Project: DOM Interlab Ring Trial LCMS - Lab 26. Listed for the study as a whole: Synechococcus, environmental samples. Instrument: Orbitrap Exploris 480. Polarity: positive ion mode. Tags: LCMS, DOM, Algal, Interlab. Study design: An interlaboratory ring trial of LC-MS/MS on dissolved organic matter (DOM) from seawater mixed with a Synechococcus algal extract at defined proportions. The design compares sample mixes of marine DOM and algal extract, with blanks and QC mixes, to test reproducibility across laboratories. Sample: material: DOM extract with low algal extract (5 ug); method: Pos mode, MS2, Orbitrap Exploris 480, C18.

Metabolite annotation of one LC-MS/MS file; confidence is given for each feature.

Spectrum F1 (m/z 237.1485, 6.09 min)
121.0648 70 C8H9O+
121.1012 109 C9H13+
123.0804 983
133.1012 67 C10H13+
135.0805 58 C9H11O+
137.0961 53 C9H13O+
151.1118 59 C10H15O+
159.1168 90 C12H15+
161.0961 114 C11H13O+
161.1325 59 C12H17+
163.0754 428 C10H11O2+
177.0911 249 C11H13O2+
177.1273 58 C12H17O+
179.1067 78 C11H15O2+
181.0860 69 C10H13O3+
193.0860 104 C11H13O3+
195.1016 77 C11H15O3+
202.0777 110
205.0860 116
219.1017 64
219.1380 140 C14H19O2+
237.1484 999 precursor
Which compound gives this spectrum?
Ion formula C14H21O3+; adduct and structure open. Confidence 1.00.

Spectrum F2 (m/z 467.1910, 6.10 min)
81.0335 176 C5H5O+
141.0548 167 C7H9O3+
202.0777 999
203.0832 172
218.9574 182
283.1325 106 C18H19O3+
325.1432 105 C20H21O4+
329.1385 132 C19H21O5+
339.1234 111 C20H19O5+
343.1544 123 C20H23O5+
357.1325 141 C20H21O6+
361.1290 118 C19H21O7+
371.1494 158 C21H23O6+
375.1440 157 C20H23O7+
389.1240 113 C20H21O8+
389.1598 167 C21H25O7+
417.1184 148
417.1551 161 C22H25O8+
435.1642 159 C22H27O9+
449.1442 169
449.1822 239
467.1892 939 precursor
Identity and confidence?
Tentative composition C23H31O10+. Confidence 0.72.

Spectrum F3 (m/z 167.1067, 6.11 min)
55.0178 195 C3H3O+
69.0699 99 C5H9+
79.0542 134 C6H7+
83.0492 94 C5H7O+
84.9597 272
93.0698 227 C7H9+
95.0857 85 C7H11+
97.0648 115 C6H9O+
99.0440 129 C5H7O2+
107.0491 151 C7H7O+
107.0855 541 C8H11+
109.0648 101 C7H9O+
111.0441 87 C6H7O2+
121.0650 111 C8H9O+
121.1012 403 C9H13+
125.0596 119 C7H9O2+
135.0443 98
139.0754 218 C8H11O2+
139.1118 389 C9H15O+
143.9967 86
149.0961 315 C10H13O+
167.1067 999 precursor
Best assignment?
Likely formula C10H14O2 ([M+H]+, ion C10H15O2+). Confidence 0.77.

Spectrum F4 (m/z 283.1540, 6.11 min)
107.0855 323 C8H11+
111.0804 212 C7H11O+
113.0597 407 C6H9O2+
123.0804 330
125.0961 235 C8H13O+
129.0547 188 C6H9O3+
139.0394 198 C7H7O3+
153.0910 201 C9H13O2+
165.0911 204 C10H13O2+
179.1068 186 C11H15O2+
181.0859 924 C10H13O3+
181.1224 449 C11H17O2+
202.0777 875
205.1221 284 C13H17O2+
207.1016 314 C12H15O3+
219.1382 246 C14H19O2+
223.0968 206 C12H15O4+
223.1330 999 C13H19O3+
225.1121 620 C12H17O4+
247.1327 194 C15H19O3+
265.1431 934 C15H21O4+
283.1538 686 precursor
Annotation?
Ion formula C15H23O5+; adduct and structure open. Confidence 1.00.

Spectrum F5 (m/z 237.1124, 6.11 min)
111.0440 110 C6H7O2+
115.0389 67 C5H7O3+
121.0648 134 C8H9O+
123.0804 309
129.0546 57 C6H9O3+
133.0648 93 C9H9O+
135.0804 83 C9H11O+
149.0960 76 C10H13O+
159.0804 98 C11H11O+
159.1168 77 C12H15+
161.0597 115 C10H9O2+
163.0753 999 C10H11O2+
177.0910 543 C11H13O2+
181.0861 64 C10H13O3+
191.1066 59 C12H15O2+
193.0859 262 C11H13O3+
195.1015 186 C11H15O3+
202.0777 145
205.0858 312 C12H13O3+
219.1014 111 C13H15O3+
219.1381 98
237.1116 802 precursor
Identity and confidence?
Ion formula C13H17O4+; adduct and structure open. Confidence 1.00.
